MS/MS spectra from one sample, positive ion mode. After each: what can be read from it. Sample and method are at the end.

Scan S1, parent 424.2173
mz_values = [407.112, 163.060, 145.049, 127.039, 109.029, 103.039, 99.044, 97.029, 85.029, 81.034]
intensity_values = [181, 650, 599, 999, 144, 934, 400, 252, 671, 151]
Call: Likely formula C18H30O10 ([M+NH4]+, ion C18H34NO10+). Likely class: Saccharolipids. CE 27.5.
Ranked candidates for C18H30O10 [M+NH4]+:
  CCC=CCCOC1OC(COC(=O)CC(C)(O)CC(=O)O)C(O)C(O)C1O (in silico) 0.16
  other 0.84
Peak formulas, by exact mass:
  m/z 81.034 C5H5O+
  m/z 85.029 C4H5O2+
  m/z 97.029 C5H5O2+
  m/z 99.044 C5H7O2+
  m/z 103.039 C4H7O3+
  m/z 109.029 C6H5O2+
  m/z 127.039 C6H7O3+
  m/z 145.049 C6H9O4+
  m/z 163.060 C6H11O5+

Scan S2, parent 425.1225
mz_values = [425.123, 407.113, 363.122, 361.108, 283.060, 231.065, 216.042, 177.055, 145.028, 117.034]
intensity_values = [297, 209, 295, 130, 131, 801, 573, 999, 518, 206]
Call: Likely formula C23H20O8 ([M+H]+, ion C23H21O8+). CE 27.5.
Peak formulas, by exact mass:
  m/z 117.034 C8H5O+
  m/z 145.028 C9H5O2+
  m/z 177.055 C10H9O3+
  m/z 216.042 C12H8O4+•
  m/z 231.065 C13H11O4+
  m/z 283.060 C16H11O5+
  m/z 361.108 C22H17O5+
  m/z 363.122 C22H19O5+
  m/z 407.113 C23H19O7+
  m/z 425.123 C23H21O8+ (precursor)

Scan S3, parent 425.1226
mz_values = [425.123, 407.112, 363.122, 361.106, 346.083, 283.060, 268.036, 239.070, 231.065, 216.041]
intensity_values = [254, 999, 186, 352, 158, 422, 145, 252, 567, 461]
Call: Ion formula C23H21O8+; adduct and structure open. CE 27.5.
Peak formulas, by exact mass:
  m/z 216.041 C12H8O4+•
  m/z 231.065 C13H11O4+
  m/z 239.070 C15H11O3+
  m/z 268.036 C15H8O5+•
  m/z 283.060 C16H11O5+
  m/z 361.106 C22H17O5+
  m/z 363.122 C22H19O5+
  m/z 407.112 C23H19O7+
  m/z 425.123 C23H21O8+ (precursor)

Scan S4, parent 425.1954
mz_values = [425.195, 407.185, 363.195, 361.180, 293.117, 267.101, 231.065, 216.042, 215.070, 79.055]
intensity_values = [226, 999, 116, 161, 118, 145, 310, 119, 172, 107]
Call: Ion formula C25H29O6+; adduct and structure open. CE 27.5.
Peak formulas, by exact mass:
  m/z 79.055 C6H7+
  m/z 215.070 C13H11O3+
  m/z 216.042 C12H8O4+•
  m/z 231.065 C13H11O4+
  m/z 267.101 C17H15O3+
  m/z 293.117 C19H17O3+
  m/z 361.180 C24H25O3+
  m/z 363.195 C24H27O3+
  m/z 407.185 C25H27O5+
  m/z 425.195 C25H29O6+ (precursor)

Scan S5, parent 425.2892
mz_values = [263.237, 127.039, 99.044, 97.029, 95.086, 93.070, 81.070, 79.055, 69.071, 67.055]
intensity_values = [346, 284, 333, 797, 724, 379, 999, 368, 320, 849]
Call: Ion formula C24H41O6+; adduct and structure open. CE 27.5.
Peak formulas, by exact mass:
  m/z 67.055 C5H7+
  m/z 69.071 C5H9+
  m/z 79.055 C6H7+
  m/z 81.070 C6H9+
  m/z 93.070 C7H9+
  m/z 95.086 C7H11+
  m/z 97.029 C5H5O2+
  m/z 99.044 C5H7O2+
  m/z 127.039 C6H7O3+
  m/z 263.237 C18H31O+

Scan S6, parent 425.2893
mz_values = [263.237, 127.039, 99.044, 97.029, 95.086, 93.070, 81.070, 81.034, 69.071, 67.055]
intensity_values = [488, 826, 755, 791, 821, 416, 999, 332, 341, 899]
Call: Ion formula C24H41O6+; adduct and structure open. CE 27.5.
Peak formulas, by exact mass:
  m/z 67.055 C5H7+
  m/z 69.071 C5H9+
  m/z 81.034 C5H5O+
  m/z 81.070 C6H9+
  m/z 93.070 C7H9+
  m/z 95.086 C7H11+
  m/z 97.029 C5H5O2+
  m/z 99.044 C5H7O2+
  m/z 127.039 C6H7O3+
  m/z 263.237 C18H31O+

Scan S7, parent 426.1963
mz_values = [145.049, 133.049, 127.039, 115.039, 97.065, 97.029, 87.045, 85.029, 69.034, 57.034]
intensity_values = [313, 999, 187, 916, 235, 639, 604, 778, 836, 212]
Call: Likely formula C17H28O11 ([M+NH4]+, ion C17H32NO11+). Likely class: Fatty Acyls. CE 27.5.
Peak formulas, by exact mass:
  m/z 57.034 C3H5O+
  m/z 69.034 C4H5O+
  m/z 85.029 C4H5O2+
  m/z 87.045 C4H7O2+
  m/z 97.029 C5H5O2+
  m/z 97.065 C6H9O+
  m/z 115.039 C5H7O3+
  m/z 127.039 C6H7O3+
  m/z 133.049 C5H9O4+
  m/z 145.049 C6H9O4+

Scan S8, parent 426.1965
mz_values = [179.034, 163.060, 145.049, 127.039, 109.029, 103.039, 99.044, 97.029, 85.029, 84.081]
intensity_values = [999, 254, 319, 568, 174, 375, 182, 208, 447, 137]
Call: Likely formula C17H28O11 ([M+NH4]+, ion C17H32NO11+). CE 27.5.
Peak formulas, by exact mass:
  m/z 85.029 C4H5O2+
  m/z 97.029 C5H5O2+
  m/z 99.044 C5H7O2+
  m/z 103.039 C4H7O3+
  m/z 109.029 C6H5O2+
  m/z 127.039 C6H7O3+
  m/z 145.049 C6H9O4+
  m/z 163.060 C6H11O5+
  m/z 179.034 C9H7O4+

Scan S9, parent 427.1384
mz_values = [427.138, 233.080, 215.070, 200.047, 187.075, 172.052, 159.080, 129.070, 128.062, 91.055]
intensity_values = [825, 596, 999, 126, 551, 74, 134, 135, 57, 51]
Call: Likely formula C23H22O8 ([M+H]+, ion C23H23O8+). CE 27.5.
Peak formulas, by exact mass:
  m/z 91.055 C7H7+
  m/z 129.070 C10H9+
  m/z 159.080 C11H11O+
  m/z 187.075 C12H11O2+
  m/z 200.047 C12H8O3+•
  m/z 215.070 C13H11O3+
  m/z 233.080 C13H13O4+
  m/z 427.138 C23H23O8+ (precursor)

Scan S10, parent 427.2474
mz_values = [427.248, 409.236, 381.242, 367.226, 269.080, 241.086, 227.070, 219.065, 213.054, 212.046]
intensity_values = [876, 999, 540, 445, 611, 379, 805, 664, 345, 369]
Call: Ion formula C26H35O5+; adduct and structure open. CE 27.5.
Peak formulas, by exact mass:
  m/z 212.046 C13H8O3+•
  m/z 213.054 C13H9O3+
  m/z 219.065 C12H11O4+
  m/z 227.070 C14H11O3+
  m/z 241.086 C15H13O3+
  m/z 269.080 C16H13O4+
  m/z 367.226 C24H31O3+
  m/z 381.242 C25H33O3+
  m/z 409.236 C26H33O4+
  m/z 427.248 C26H35O5+ (precursor)

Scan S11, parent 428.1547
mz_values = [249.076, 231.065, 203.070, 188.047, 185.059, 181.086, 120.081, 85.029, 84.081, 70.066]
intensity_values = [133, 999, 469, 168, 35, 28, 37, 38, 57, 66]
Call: Ion formula C19H26NO10+; adduct and structure open. CE 27.5.
Peak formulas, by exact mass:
  m/z 188.047 C11H8O3+•
  m/z 203.070 C12H11O3+
  m/z 231.065 C13H11O4+
  m/z 249.076 C13H13O5+

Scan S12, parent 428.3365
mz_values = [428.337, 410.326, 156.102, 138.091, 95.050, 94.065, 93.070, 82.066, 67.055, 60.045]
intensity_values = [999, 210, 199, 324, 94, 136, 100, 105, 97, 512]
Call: Best ion formula, uncertain: C24H46NO5+. CE 27.5.
Peak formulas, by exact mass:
  m/z 60.045 C2H6NO+
  m/z 67.055 C5H7+
  m/z 82.066 C5H8N+
  m/z 93.070 C7H9+
  m/z 94.065 C6H8N+
  m/z 95.050 C6H7O+
  m/z 138.091 C8H12NO+
  m/z 156.102 C8H14NO2+
  m/z 410.326 C24H44NO4+
  m/z 428.337 C24H46NO5+ (precursor)

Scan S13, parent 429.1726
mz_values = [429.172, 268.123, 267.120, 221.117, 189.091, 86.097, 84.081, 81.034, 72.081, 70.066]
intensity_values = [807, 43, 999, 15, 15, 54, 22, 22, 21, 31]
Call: Likely formula C18H30O10 ([M+Na]+, ion C18H30NaO10+). Likely class: Fatty Acyls. CE 27.5.
Peak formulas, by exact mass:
  m/z 267.120 C12H20NaO5+
  m/z 429.172 C18H30NaO10+ (precursor)

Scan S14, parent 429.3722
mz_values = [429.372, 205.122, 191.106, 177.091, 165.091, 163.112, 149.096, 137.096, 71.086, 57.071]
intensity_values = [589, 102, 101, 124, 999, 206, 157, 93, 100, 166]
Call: Ion formula C29H49O2+; adduct and structure open. Likely class: Prenol lipids. CE 27.5.
Ranked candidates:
  Cc1c(C)c2c(c(C)c1O)C=CC(C)(CCCC(C)CCCC(C)CCCC(C)C)O2 as [M+H]+ 0.12
  Tocopherylquinone, CC1=C(C)C(=O)C(CCC(C)(O)CCCC(C)CCCC(C)CCCC(C)C)=C(C)C1=O as [M+H-H2O]+ 0.09
  Cc1c(C)c2c(c(C)c1O)CCC(C)(CCCC(C)CCCC(C)CCCC(C)(C)O)O2 as [M+H-H2O]+ 0.04
  13-hydroxy-alpha-tocopherol, Cc1c(C)c2c(c(C)c1O)CCC(C)(CCCC(C)CCCC(C)CCCC(C)CO)O2 as [M+H-H2O]+ 0.03
  other 0.72
Peak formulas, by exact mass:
  m/z 57.071 C4H9+
  m/z 71.086 C5H11+
  m/z 137.096 C9H13O+
  m/z 149.096 C10H13O+
  m/z 163.112 C11H15O+
  m/z 165.091 C10H13O2+
  m/z 177.091 C11H13O2+
  m/z 191.106 C12H15O2+
  m/z 205.122 C13H17O2+
  m/z 429.372 C29H49O2+ (precursor)

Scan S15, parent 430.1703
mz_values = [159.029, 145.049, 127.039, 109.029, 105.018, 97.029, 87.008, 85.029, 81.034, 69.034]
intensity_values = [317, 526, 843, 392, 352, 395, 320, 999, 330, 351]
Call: Likely formula C19H24O10 ([M+NH4]+, ion C19H28NO10+). CE 27.5.
Ranked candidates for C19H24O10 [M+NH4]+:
  C=CCc1ccc(OC2OC(COC(=O)CC(=O)O)C(O)C(O)C2O)c(OC)c1 0.26
  other 0.74
Peak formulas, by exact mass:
  m/z 69.034 C4H5O+
  m/z 81.034 C5H5O+
  m/z 85.029 C4H5O2+
  m/z 87.008 C3H3O3+
  m/z 97.029 C5H5O2+
  m/z 105.018 C3H5O4+
  m/z 109.029 C6H5O2+
  m/z 127.039 C6H7O3+
  m/z 145.049 C6H9O4+
  m/z 159.029 C6H7O5+

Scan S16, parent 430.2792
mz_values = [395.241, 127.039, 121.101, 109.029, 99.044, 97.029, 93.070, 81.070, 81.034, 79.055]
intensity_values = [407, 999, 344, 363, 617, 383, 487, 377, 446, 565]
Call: Likely formula C22H36O7 ([M+NH4]+, ion C22H40NO7+). CE 27.5.
Peak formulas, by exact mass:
  m/z 79.055 C6H7+
  m/z 81.034 C5H5O+
  m/z 81.070 C6H9+
  m/z 93.070 C7H9+
  m/z 97.029 C5H5O2+
  m/z 99.044 C5H7O2+
  m/z 109.029 C6H5O2+
  m/z 121.101 C9H13+
  m/z 127.039 C6H7O3+

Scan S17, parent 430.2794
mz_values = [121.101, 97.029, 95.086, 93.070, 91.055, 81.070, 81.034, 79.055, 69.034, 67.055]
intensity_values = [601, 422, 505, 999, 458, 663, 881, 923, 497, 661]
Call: Likely formula C22H36O7 ([M+NH4]+, ion C22H40NO7+). CE 27.5.
Peak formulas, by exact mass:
  m/z 67.055 C5H7+
  m/z 69.034 C4H5O+
  m/z 79.055 C6H7+
  m/z 81.034 C5H5O+
  m/z 81.070 C6H9+
  m/z 91.055 C7H7+
  m/z 93.070 C7H9+
  m/z 95.086 C7H11+
  m/z 97.029 C5H5O2+
  m/z 121.101 C9H13+

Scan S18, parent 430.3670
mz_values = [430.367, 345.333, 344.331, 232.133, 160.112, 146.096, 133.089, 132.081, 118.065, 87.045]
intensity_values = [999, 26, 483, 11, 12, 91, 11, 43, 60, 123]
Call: Ion formula C28H48NO2+; adduct and structure open. CE 27.5.
Peak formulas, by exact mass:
  m/z 87.045 C4H7O2+
  m/z 118.065 C8H8N+
  m/z 132.081 C9H10N+
  m/z 146.096 C10H12N+
  m/z 344.331 C24H42N+
  m/z 430.367 C28H48NO2+ (precursor)

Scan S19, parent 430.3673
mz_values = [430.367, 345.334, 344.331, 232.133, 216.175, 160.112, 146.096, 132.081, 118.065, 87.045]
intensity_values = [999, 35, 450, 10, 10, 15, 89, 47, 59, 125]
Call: Ion formula C28H48NO2+; adduct and structure open. CE 27.5.
Peak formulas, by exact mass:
  m/z 87.045 C4H7O2+
  m/z 118.065 C8H8N+
  m/z 132.081 C9H10N+
  m/z 146.096 C10H12N+
  m/z 344.331 C24H42N+
  m/z 430.367 C28H48NO2+ (precursor)

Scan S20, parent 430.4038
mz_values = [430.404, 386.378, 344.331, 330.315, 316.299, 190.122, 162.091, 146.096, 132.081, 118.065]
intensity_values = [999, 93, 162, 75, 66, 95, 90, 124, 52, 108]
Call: Best ion formula, uncertain: C29H52NO+. CE 27.5.
Peak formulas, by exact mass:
  m/z 118.065 C8H8N+
  m/z 132.081 C9H10N+
  m/z 146.096 C10H12N+
  m/z 162.091 C10H12NO+
  m/z 190.122 C12H16NO+
  m/z 330.315 C23H40N+
  m/z 344.331 C24H42N+
  m/z 386.378 C27H48N+
  m/z 430.404 C29H52NO+ (precursor)

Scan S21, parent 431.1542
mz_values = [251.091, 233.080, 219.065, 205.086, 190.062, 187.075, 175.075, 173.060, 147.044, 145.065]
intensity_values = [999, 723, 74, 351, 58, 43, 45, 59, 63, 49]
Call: Likely formula C19H26O11 ([M+H]+, ion C19H27O11+). CE 27.5.
Peak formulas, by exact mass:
  m/z 145.065 C10H9O+
  m/z 147.044 C9H7O2+
  m/z 173.060 C11H9O2+
  m/z 175.075 C11H11O2+
  m/z 187.075 C12H11O2+
  m/z 205.086 C12H13O3+
  m/z 219.065 C12H11O4+
  m/z 233.080 C13H13O4+
  m/z 251.091 C13H15O5+

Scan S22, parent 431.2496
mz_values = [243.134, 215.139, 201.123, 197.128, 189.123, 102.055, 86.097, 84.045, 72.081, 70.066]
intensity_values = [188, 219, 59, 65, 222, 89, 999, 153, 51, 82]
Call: Likely formula C19H34N4O7 ([M+H]+, ion C19H35N4O7+). Likely class: Polypeptides. CE 27.5.
Peak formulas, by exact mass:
  m/z 70.066 C4H8N+
  m/z 72.081 C4H10N+
  m/z 84.045 C4H6NO+
  m/z 86.097 C5H12N+
  m/z 102.055 C4H8NO2+
  m/z 189.123 C8H17N2O3+
  m/z 197.128 C10H17N2O2+
  m/z 201.123 C9H17N2O3+
  m/z 215.139 C10H19N2O3+
  m/z 243.134 C11H19N2O4+

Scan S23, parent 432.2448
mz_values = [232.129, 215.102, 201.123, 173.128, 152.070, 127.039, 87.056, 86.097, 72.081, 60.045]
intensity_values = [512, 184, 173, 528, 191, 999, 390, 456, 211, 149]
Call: Likely formula C18H33N5O7 ([M+H]+, ion C18H34N5O7+). CE 27.5.
Ranked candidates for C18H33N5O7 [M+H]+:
  CC(C)CC(NC(=O)C(N)CO)C(=O)NC(CC(N)=O)C(=O)NC(C(=O)O)C(C)C (in silico) 0.09
  CCC(C)C(NC(=O)C(N)CO)C(=O)NC(CC(N)=O)C(=O)NC(C(=O)O)C(C)C (in silico) 0.03
  other 0.88
Peak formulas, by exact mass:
  m/z 60.045 C2H6NO+
  m/z 72.081 C4H10N+
  m/z 86.097 C5H12N+
  m/z 87.056 C3H7N2O+
  m/z 127.039 C6H7O3+
  m/z 152.070 C8H10NO2+
  m/z 173.128 C8H17N2O2+
  m/z 201.123 C9H17N2O3+
  m/z 215.102 C9H15N2O4+
  m/z 232.129 C9H18N3O4+

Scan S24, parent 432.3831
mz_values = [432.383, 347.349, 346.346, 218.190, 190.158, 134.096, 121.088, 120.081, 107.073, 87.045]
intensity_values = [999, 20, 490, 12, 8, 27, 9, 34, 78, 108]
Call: Ion formula C28H50NO2+; adduct and structure open. CE 27.5.
Peak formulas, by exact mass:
  m/z 87.045 C4H7O2+
  m/z 107.073 C7H9N+•
  m/z 120.081 C8H10N+
  m/z 134.096 C9H12N+
  m/z 346.346 C24H44N+
  m/z 432.383 C28H50NO2+ (precursor)

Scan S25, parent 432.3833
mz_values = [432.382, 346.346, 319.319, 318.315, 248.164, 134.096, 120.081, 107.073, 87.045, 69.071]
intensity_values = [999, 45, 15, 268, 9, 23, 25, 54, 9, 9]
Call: Ion formula C28H50NO2+; adduct and structure open. CE 27.5.
Peak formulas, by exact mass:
  m/z 107.073 C7H9N+•
  m/z 120.081 C8H10N+
  m/z 134.096 C9H12N+
  m/z 318.315 C22H40N+
  m/z 432.382 C28H50NO2+ (precursor)

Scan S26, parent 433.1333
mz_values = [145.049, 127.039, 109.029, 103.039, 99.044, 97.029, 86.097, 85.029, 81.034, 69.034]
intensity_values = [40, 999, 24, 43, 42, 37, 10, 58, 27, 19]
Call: Likely formula C18H24O12 ([M+H]+, ion C18H25O12+). Likely class: Saccharolipids. CE 27.5.
Ranked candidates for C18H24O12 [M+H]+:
  Licoagroside B, Cc1occc(=O)c1OC1OC(COC(=O)CC(C)(O)CC(=O)O)C(O)C(O)C1O 0.30
  other 0.70
Peak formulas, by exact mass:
  m/z 85.029 C4H5O2+
  m/z 99.044 C5H7O2+
  m/z 103.039 C4H7O3+
  m/z 127.039 C6H7O3+
  m/z 145.049 C6H9O4+

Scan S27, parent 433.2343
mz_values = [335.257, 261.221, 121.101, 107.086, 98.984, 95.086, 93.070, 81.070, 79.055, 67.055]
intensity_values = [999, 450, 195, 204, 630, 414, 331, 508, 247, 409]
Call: Likely formula C21H37O7P ([M+H]+, ion C21H38O7P+). Likely class: Glycerophospholipids. CE 27.5.
Peak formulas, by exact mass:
  m/z 67.055 C5H7+
  m/z 79.055 C6H7+
  m/z 81.070 C6H9+
  m/z 93.070 C7H9+
  m/z 95.086 C7H11+
  m/z 98.984 H4O4P+
  m/z 107.086 C8H11+
  m/z 121.101 C9H13+
  m/z 261.221 C18H29O+
  m/z 335.257 C21H35O3+

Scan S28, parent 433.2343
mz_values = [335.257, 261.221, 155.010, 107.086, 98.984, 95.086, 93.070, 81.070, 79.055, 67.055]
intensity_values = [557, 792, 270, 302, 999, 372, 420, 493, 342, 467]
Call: Likely formula C21H37O7P ([M+H]+, ion C21H38O7P+). Likely class: Glycerophospholipids. CE 27.5.
Peak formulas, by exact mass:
  m/z 67.055 C5H7+
  m/z 79.055 C6H7+
  m/z 81.070 C6H9+
  m/z 93.070 C7H9+
  m/z 95.086 C7H11+
  m/z 98.984 H4O4P+
  m/z 107.086 C8H11+
  m/z 155.010 C3H8O5P+
  m/z 261.221 C18H29O+
  m/z 335.257 C21H35O3+

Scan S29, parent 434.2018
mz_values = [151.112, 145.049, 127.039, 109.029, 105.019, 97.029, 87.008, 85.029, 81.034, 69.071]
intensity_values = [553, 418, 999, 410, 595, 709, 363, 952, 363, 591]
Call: Ion formula C19H32NO10+; adduct and structure open. CE 27.5.
Peak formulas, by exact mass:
  m/z 69.071 C5H9+
  m/z 81.034 C5H5O+
  m/z 85.029 C4H5O2+
  m/z 87.008 C3H3O3+
  m/z 97.029 C5H5O2+
  m/z 105.019 C3H5O4+
  m/z 109.029 C6H5O2+
  m/z 127.039 C6H7O3+
  m/z 145.049 C6H9O4+
  m/z 151.112 C10H15O+

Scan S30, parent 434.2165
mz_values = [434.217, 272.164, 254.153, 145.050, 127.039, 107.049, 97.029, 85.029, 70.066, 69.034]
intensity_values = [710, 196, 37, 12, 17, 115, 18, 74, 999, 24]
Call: Best ion formula, uncertain: C23H32NO7+. CE 27.5.
Peak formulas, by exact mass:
  m/z 70.066 C4H8N+
  m/z 85.029 C4H5O2+
  m/z 107.049 C7H7O+
  m/z 272.164 C17H22NO2+
  m/z 434.217 C23H32NO7+ (precursor)

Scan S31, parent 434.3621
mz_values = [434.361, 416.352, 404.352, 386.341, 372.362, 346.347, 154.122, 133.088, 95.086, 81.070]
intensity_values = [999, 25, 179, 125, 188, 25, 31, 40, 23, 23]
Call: Likely formula C27H47NO3 ([M+H]+, ion C27H48NO3+). CE 27.5.
Peak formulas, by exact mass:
  m/z 81.070 C6H9+
  m/z 95.086 C7H11+
  m/z 154.122 C9H16NO+
  m/z 346.347 C24H44N+
  m/z 372.362 C26H46N+
  m/z 386.341 C26H44NO+
  m/z 404.352 C26H46NO2+
  m/z 416.352 C27H46NO2+
  m/z 434.361 C27H48NO3+ (precursor)

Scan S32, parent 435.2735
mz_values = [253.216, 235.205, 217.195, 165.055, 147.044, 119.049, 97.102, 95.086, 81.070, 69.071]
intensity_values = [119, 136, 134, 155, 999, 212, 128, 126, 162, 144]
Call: Likely formula C25H38O6 ([M+H]+, ion C25H39O6+). CE 27.5.
Peak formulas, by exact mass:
  m/z 69.071 C5H9+
  m/z 81.070 C6H9+
  m/z 95.086 C7H11+
  m/z 97.102 C7H13+
  m/z 119.049 C8H7O+
  m/z 147.044 C9H7O2+
  m/z 165.055 C9H9O3+
  m/z 217.195 C16H25+
  m/z 235.205 C16H27O+
  m/z 253.216 C16H29O2+

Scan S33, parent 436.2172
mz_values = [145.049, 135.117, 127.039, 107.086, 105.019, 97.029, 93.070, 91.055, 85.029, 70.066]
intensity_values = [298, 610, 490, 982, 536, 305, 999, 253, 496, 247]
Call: Ion formula C19H34NO10+; adduct and structure open. CE 27.5.
Peak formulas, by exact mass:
  m/z 85.029 C4H5O2+
  m/z 91.055 C7H7+
  m/z 93.070 C7H9+
  m/z 97.029 C5H5O2+
  m/z 105.019 C3H5O4+
  m/z 107.086 C8H11+
  m/z 127.039 C6H7O3+
  m/z 135.117 C10H15+
  m/z 145.049 C6H9O4+

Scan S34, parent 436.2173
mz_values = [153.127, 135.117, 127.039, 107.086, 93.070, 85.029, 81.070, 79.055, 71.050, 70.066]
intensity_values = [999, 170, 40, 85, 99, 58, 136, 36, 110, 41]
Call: Likely formula C19H30O10 ([M+NH4]+, ion C19H34NO10+). CE 27.5.
Peak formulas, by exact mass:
  m/z 71.050 C4H7O+
  m/z 81.070 C6H9+
  m/z 85.029 C4H5O2+
  m/z 93.070 C7H9+
  m/z 107.086 C8H11+
  m/z 127.039 C6H7O3+
  m/z 135.117 C10H15+
  m/z 153.127 C10H17O+

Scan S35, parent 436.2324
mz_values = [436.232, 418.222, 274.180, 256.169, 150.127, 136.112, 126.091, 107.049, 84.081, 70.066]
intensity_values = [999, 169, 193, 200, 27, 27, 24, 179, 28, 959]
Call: Likely formula C23H33NO7 ([M+H]+, ion C23H34NO7+). CE 27.5.
Peak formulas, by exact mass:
  m/z 70.066 C4H8N+
  m/z 107.049 C7H7O+
  m/z 256.169 C17H22NO+
  m/z 274.180 C17H24NO2+
  m/z 418.222 C23H32NO6+
  m/z 436.232 C23H34NO7+ (precursor)

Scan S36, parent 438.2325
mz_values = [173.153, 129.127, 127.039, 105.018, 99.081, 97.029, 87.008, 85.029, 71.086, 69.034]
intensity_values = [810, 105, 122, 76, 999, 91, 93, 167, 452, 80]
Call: Likely formula C19H32O10 ([M+NH4]+, ion C19H36NO10+). CE 27.5.
Peak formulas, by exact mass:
  m/z 69.034 C4H5O+
  m/z 71.086 C5H11+
  m/z 85.029 C4H5O2+
  m/z 87.008 C3H3O3+
  m/z 97.029 C5H5O2+
  m/z 99.081 C6H11O+
  m/z 105.018 C3H5O4+
  m/z 127.039 C6H7O3+
  m/z 129.127 C8H17O+
  m/z 173.153 C10H21O2+

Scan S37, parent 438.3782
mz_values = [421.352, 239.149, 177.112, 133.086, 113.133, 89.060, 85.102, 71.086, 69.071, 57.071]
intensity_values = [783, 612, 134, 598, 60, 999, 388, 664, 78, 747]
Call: Likely formula C23H48O6 ([M+NH4]+, ion C23H52NO6+). Likely class: Organooxygen compounds. CE 27.5.
Ranked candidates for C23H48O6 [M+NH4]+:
  2-[2-[2-[2-(2-tridecoxyethoxy)ethoxy]ethoxy]ethoxy]ethanol, CCCCCCCCCCCCCOCCOCCOCCOCCOCCO 0.30
  other 0.70
Peak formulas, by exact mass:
  m/z 57.071 C4H9+
  m/z 69.071 C5H9+
  m/z 71.086 C5H11+
  m/z 85.102 C6H13+
  m/z 113.133 C8H17+
  m/z 239.149 C10H23O6+
  m/z 421.352 C23H49O6+

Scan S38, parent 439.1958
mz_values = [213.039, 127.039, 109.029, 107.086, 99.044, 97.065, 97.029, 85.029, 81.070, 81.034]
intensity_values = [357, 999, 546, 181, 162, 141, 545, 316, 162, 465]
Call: Ion formula C22H31O9+; adduct and structure open. CE 27.5.
Peak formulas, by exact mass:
  m/z 81.034 C5H5O+
  m/z 81.070 C6H9+
  m/z 85.029 C4H5O2+
  m/z 97.029 C5H5O2+
  m/z 97.065 C6H9O+
  m/z 99.044 C5H7O2+
  m/z 107.086 C8H11+
  m/z 109.029 C6H5O2+
  m/z 127.039 C6H7O3+
  m/z 213.039 C9H9O6+

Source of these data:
Study organism: Coriandrum sativum
Acquired on: Q Exactive
Data set: Reference metabolome of Coriandrum sativum, several tissues, redundant spectra removed
